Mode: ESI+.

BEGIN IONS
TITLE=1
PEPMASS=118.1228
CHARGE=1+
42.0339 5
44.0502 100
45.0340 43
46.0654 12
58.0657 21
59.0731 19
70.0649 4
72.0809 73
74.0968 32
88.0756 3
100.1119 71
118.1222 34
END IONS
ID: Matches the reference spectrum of N,N-Diethylethanolamine. Formula C6H15NO, ion [M+H]+, structure CCN(CC)CCO. Compound class: Organic nitrogen compounds > Organonitrogen compounds. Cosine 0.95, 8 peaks.
Annotated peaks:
m/z 44.0502 C2H6N+ loss of C4H10O
m/z 45.0340 C2H5O+ loss of C4H11N
m/z 46.0654 C2H8N+ loss of C4H8O
m/z 58.0657 C3H8N+ loss of C3H8O
m/z 70.0649 C4H8N+ loss of C2H8O
m/z 72.0809 C4H10N+ loss of C2H6O
m/z 74.0968 C4H12N+ loss of C2H4O
m/z 100.1119 C6H14N+ loss of H2O
m/z 118.1222 precursor

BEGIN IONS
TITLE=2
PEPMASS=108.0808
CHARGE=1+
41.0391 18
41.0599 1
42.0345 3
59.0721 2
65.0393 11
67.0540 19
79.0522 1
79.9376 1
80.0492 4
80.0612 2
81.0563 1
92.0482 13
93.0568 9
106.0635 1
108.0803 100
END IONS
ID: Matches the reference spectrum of 2,6-Dimethylpyridine. Formula C7H9N, ion [M+H]+, structure n1c(C)cccc1C. A positional isomer or stereoisomer could give the same spectrum. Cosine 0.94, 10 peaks.
Annotated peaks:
m/z 41.0391 C3H5+ loss of C4H5N
m/z 42.0345 C2H4N+ loss of C5H6
m/z 65.0393 C5H5+ loss of C2H5N
m/z 67.0540 C5H7+ loss of C2H3N
m/z 80.0492 C5H6N+ loss of C2H4
m/z 92.0482 C6H6N+ loss of CH4
m/z 93.0568 C6H7N+•
m/z 108.0803 precursor

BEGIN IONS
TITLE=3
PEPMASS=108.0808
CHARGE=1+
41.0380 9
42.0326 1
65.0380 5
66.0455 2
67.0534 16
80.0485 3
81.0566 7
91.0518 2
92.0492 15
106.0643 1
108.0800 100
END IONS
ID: C7H9N, [M+H]+: 2,6-Dimethylpyridine or an isomer (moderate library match). Cc1cccc(C)n1. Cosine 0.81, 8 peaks.
Annotated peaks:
m/z 41.0380 C3H5+ loss of C4H5N
m/z 65.0380 C5H5+ loss of C2H5N
m/z 67.0534 C5H7+ loss of C2H3N
m/z 80.0485 C5H6N+ loss of C2H4
m/z 92.0492 C6H6N+ loss of CH4
m/z 108.0800 precursor

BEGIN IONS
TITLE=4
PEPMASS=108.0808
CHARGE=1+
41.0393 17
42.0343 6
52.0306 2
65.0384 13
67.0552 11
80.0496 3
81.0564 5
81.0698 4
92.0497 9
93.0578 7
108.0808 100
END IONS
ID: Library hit: 2,6-Dimethylpyridine; C7H9N; [M+H]+; Cc1cccc(C)n1. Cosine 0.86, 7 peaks.
Annotated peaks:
m/z 41.0393 C3H5+ loss of C4H5N
m/z 42.0343 C2H4N+ loss of C5H6
m/z 65.0384 C5H5+ loss of C2H5N
m/z 80.0496 C5H6N+ loss of C2H4
m/z 92.0497 C6H6N+ loss of CH4
m/z 93.0578 C6H7N+•
m/z 108.0808 precursor

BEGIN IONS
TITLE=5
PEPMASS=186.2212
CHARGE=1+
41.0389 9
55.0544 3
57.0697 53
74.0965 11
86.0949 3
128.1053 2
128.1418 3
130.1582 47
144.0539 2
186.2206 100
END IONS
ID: Composition C12H28N+; not identified further.
Annotated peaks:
m/z 41.0389 C3H5+
m/z 55.0544 C4H7+
m/z 57.0697 C4H9+
m/z 74.0965 C4H12N+
m/z 130.1582 C8H20N+ loss of C4H8
m/z 186.2206 precursor

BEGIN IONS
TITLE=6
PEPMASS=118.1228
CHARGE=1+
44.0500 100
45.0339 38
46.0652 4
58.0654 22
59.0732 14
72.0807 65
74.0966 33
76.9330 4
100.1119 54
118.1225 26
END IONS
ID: [M+H]+ of N,N-Diethylethanolamine (C6H15NO); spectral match. CCN(CC)CCO Isomers are not excluded. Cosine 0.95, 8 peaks.
Annotated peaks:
m/z 44.0500 C2H6N+ loss of C4H10O
m/z 45.0339 C2H5O+ loss of C4H11N
m/z 46.0652 C2H8N+ loss of C4H8O
m/z 58.0654 C3H8N+ loss of C3H8O
m/z 72.0807 C4H10N+ loss of C2H6O
m/z 74.0966 C4H12N+ loss of C2H4O
m/z 100.1119 C6H14N+ loss of H2O
m/z 118.1225 precursor

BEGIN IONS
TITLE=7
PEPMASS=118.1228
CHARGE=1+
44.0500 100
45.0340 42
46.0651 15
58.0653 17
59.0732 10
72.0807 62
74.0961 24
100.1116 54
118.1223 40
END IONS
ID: Neutral formula C6H15NO ([M+H]+); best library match N,N-Diethylethanolamine, SMILES CCN(CC)CCO. Class: Organic nitrogen compounds / Organonitrogen compounds. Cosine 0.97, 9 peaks.
Annotated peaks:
m/z 44.0500 C2H6N+ loss of C4H10O
m/z 45.0340 C2H5O+ loss of C4H11N
m/z 46.0651 C2H8N+ loss of C4H8O
m/z 58.0653 C3H8N+ loss of C3H8O
m/z 72.0807 C4H10N+ loss of C2H6O
m/z 74.0961 C4H12N+ loss of C2H4O
m/z 100.1116 C6H14N+ loss of H2O
m/z 118.1223 precursor

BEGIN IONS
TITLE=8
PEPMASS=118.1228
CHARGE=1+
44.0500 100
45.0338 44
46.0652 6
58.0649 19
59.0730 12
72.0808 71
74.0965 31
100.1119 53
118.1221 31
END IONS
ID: [M+H]+ of N,N-Diethylethanolamine (C6H15NO); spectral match. CCN(CC)CCO. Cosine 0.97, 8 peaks.
Annotated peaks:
m/z 44.0500 C2H6N+ loss of C4H10O
m/z 45.0338 C2H5O+ loss of C4H11N
m/z 46.0652 C2H8N+ loss of C4H8O
m/z 58.0649 C3H8N+ loss of C3H8O
m/z 72.0808 C4H10N+ loss of C2H6O
m/z 74.0965 C4H12N+ loss of C2H4O
m/z 100.1119 C6H14N+ loss of H2O
m/z 118.1221 precursor

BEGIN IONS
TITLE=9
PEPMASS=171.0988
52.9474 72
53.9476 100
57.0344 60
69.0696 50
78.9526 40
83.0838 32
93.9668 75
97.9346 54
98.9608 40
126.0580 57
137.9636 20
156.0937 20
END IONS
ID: Unassigned.

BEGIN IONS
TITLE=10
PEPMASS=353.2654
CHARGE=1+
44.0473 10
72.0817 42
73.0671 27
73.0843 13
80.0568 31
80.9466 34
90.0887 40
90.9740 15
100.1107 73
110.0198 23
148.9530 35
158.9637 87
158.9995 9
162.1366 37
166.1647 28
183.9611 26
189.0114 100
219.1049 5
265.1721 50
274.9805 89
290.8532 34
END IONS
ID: Not annotated.

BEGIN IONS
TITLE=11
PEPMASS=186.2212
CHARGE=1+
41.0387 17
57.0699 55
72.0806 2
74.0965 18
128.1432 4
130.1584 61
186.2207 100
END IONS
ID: Level 2: Tributylamine | C12H27N | [M+H]+ | C(CCC)N(CCCC)CCCC. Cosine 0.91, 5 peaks.
Annotated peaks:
m/z 57.0699 C4H9+
m/z 72.0806 C4H10N+
m/z 74.0965 C4H12N+
m/z 128.1432 C8H18N+ loss of C4H10
m/z 130.1584 C8H20N+ loss of C4H8
m/z 186.2207 precursor

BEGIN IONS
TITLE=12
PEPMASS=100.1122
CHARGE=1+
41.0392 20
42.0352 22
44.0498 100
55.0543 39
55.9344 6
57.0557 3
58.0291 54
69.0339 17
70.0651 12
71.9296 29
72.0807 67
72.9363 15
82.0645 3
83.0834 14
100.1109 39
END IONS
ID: C6H14N+; most likely C6H13N as [M+H]+. No structure assigned.
Ranked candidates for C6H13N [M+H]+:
CC1CCCCN1: 0.13
Cyclohexylamine, NC1CCCCC1: 0.06
2,5-dimethylpyrrolidine, CC1CCC(C)N1: 0.03
none of these: 0.78
Annotated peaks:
m/z 41.0392 C3H5+ loss of C3H9N
m/z 44.0498 C2H6N+ loss of C4H8
m/z 55.0543 C4H7+ loss of C2H7N
m/z 70.0651 C4H8N+ loss of C2H6
m/z 72.0807 C4H10N+ loss of C2H4
m/z 100.1109 precursor

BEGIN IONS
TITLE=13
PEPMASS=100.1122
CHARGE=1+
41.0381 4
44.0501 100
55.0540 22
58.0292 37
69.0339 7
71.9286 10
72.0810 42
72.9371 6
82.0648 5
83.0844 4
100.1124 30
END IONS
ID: C6H14N+; most likely C6H13N as [M+H]+. No structure assigned.
Ranked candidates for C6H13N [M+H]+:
CC1CCCCN1: 0.13
Cyclohexylamine, NC1CCCCC1: 0.06
2,5-dimethylpyrrolidine, CC1CCC(C)N1: 0.03
none of these: 0.78
Annotated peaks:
m/z 44.0501 C2H6N+ loss of C4H8
m/z 55.0540 C4H7+ loss of C2H7N
m/z 72.0810 C4H10N+ loss of C2H4
m/z 83.0844 C6H11+ loss of NH3
m/z 100.1124 precursor

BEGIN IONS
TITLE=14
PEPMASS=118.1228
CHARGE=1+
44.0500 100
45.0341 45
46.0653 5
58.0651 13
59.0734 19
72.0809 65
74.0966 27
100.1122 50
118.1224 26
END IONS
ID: Level 2: N,N-Diethylethanolamine | C6H15NO | [M+H]+ | CCN(CC)CCO. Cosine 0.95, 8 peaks.
Annotated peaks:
m/z 44.0500 C2H6N+ loss of C4H10O
m/z 45.0341 C2H5O+ loss of C4H11N
m/z 46.0653 C2H8N+ loss of C4H8O
m/z 58.0651 C3H8N+ loss of C3H8O
m/z 72.0809 C4H10N+ loss of C2H6O
m/z 74.0966 C4H12N+ loss of C2H4O
m/z 100.1122 C6H14N+ loss of H2O
m/z 118.1224 precursor

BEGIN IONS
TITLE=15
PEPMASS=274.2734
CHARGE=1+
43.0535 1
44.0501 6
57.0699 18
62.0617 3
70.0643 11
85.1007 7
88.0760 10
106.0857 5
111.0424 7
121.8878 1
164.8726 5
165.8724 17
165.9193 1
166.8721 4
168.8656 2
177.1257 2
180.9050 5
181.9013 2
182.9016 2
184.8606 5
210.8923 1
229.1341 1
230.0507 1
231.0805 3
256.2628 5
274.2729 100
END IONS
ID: C16H36NO2+; most likely C16H35NO2 as [M+H]+. No structure assigned.
Ranked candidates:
Lauryldiethanolamine, CCCCCCCCCCCCN(CCO)CCO as [M+H]+: 0.37
Palmitic acid, CCCCCCCCCCCCCCCC(=O)O as [M+NH4]+: 0.06
none of these: 0.57
Annotated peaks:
m/z 44.0501 C2H6N+
m/z 57.0699 C4H9+
m/z 70.0643 C4H8N+
m/z 85.1007 C6H13+
m/z 88.0760 C4H10NO+
m/z 106.0857 C4H12NO2+
m/z 256.2628 C16H34NO+ loss of H2O
m/z 274.2729 precursor

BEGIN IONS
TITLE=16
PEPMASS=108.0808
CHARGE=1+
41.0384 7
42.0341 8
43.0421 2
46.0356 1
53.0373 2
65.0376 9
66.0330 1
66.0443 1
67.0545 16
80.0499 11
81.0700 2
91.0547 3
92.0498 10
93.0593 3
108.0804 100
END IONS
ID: Level 3: C7H9N | [M+H]+ | 2,6-Dimethylpyridine or isomer | c1ccc(C)nc1C. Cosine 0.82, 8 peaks.
Annotated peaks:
m/z 41.0384 C3H5+ loss of C4H5N
m/z 42.0341 C2H4N+ loss of C5H6
m/z 65.0376 C5H5+ loss of C2H5N
m/z 67.0545 C5H7+ loss of C2H3N
m/z 80.0499 C5H6N+ loss of C2H4
m/z 92.0498 C6H6N+ loss of CH4
m/z 108.0804 precursor

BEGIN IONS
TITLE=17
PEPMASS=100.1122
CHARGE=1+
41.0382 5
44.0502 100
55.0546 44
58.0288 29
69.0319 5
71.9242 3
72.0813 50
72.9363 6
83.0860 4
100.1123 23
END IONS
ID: C6H14N+; most likely C6H13N as [M+H]+. No structure assigned.
Ranked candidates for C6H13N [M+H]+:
CC1CCCCN1: 0.13
Cyclohexylamine, NC1CCCCC1: 0.06
2,5-dimethylpyrrolidine, CC1CCC(C)N1: 0.03
none of these: 0.78
Annotated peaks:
m/z 41.0382 C3H5+ loss of C3H9N
m/z 44.0502 C2H6N+ loss of C4H8
m/z 55.0546 C4H7+ loss of C2H7N
m/z 72.0813 C4H10N+ loss of C2H4
m/z 100.1123 precursor

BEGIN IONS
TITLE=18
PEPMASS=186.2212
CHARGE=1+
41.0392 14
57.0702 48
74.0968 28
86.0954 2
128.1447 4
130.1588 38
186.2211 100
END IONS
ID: [M+H]+, C12H27N, CCCCN(CCCC)CCCC, Tributylamine [level 2]. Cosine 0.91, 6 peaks.
Annotated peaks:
m/z 57.0702 C4H9+
m/z 74.0968 C4H12N+
m/z 86.0954 C5H12N+
m/z 130.1588 C8H20N+ loss of C4H8
m/z 186.2211 precursor

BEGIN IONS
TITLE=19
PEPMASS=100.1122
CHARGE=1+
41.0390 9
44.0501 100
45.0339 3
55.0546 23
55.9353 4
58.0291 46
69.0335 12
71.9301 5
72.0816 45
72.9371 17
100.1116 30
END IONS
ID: C6H14N+; most likely C6H13N as [M+H]+. No structure assigned.
Ranked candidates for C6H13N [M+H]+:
CC1CCCCN1: 0.13
Cyclohexylamine, NC1CCCCC1: 0.06
2,5-dimethylpyrrolidine, CC1CCC(C)N1: 0.03
none of these: 0.78
Annotated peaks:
m/z 41.0390 C3H5+ loss of C3H9N
m/z 44.0501 C2H6N+ loss of C4H8
m/z 55.0546 C4H7+ loss of C2H7N
m/z 72.0816 C4H10N+ loss of C2H4
m/z 100.1116 precursor

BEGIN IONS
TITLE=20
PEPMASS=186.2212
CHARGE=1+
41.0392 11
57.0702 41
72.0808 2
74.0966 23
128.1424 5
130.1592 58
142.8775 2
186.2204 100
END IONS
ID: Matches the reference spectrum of Tributylamine. Formula C12H27N, ion [M+H]+, structure C(CCC)N(CCCC)CCCC. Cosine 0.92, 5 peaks.
Annotated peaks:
m/z 57.0702 C4H9+
m/z 72.0808 C4H10N+
m/z 74.0966 C4H12N+
m/z 128.1424 C8H18N+ loss of C4H10
m/z 130.1592 C8H20N+ loss of C4H8
m/z 186.2204 precursor

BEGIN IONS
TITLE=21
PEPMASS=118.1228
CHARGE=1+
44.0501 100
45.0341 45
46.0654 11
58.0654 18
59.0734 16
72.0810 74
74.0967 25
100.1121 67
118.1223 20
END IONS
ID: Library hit: N,N-Diethylethanolamine; C6H15NO; [M+H]+; CCN(CC)CCO. Regioisomers cannot be ruled out by MS2. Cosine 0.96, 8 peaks.
Annotated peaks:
m/z 44.0501 C2H6N+ loss of C4H10O
m/z 45.0341 C2H5O+ loss of C4H11N
m/z 46.0654 C2H8N+ loss of C4H8O
m/z 58.0654 C3H8N+ loss of C3H8O
m/z 72.0810 C4H10N+ loss of C2H6O
m/z 74.0967 C4H12N+ loss of C2H4O
m/z 100.1121 C6H14N+ loss of H2O
m/z 118.1223 precursor

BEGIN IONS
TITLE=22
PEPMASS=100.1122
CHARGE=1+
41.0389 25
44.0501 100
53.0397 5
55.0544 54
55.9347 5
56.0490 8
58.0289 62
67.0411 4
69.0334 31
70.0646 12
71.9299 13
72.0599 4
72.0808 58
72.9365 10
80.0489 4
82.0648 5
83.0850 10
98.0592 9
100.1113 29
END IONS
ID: C6H14N+; most likely C6H13N as [M+H]+. No structure assigned.
Ranked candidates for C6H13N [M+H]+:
CC1CCCCN1: 0.13
Cyclohexylamine, NC1CCCCC1: 0.06
2,5-dimethylpyrrolidine, CC1CCC(C)N1: 0.03
none of these: 0.78
Annotated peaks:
m/z 41.0389 C3H5+ loss of C3H9N
m/z 44.0501 C2H6N+ loss of C4H8
m/z 55.0544 C4H7+ loss of C2H7N
m/z 56.0490 C3H6N+ loss of C3H8
m/z 70.0646 C4H8N+ loss of C2H6
m/z 72.0808 C4H10N+ loss of C2H4
m/z 83.0850 C6H11+ loss of NH3
m/z 100.1113 precursor

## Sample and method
Sample origin: Homo sapiens
MS platform: 6545 Q-TOF LC/MS
Dataset: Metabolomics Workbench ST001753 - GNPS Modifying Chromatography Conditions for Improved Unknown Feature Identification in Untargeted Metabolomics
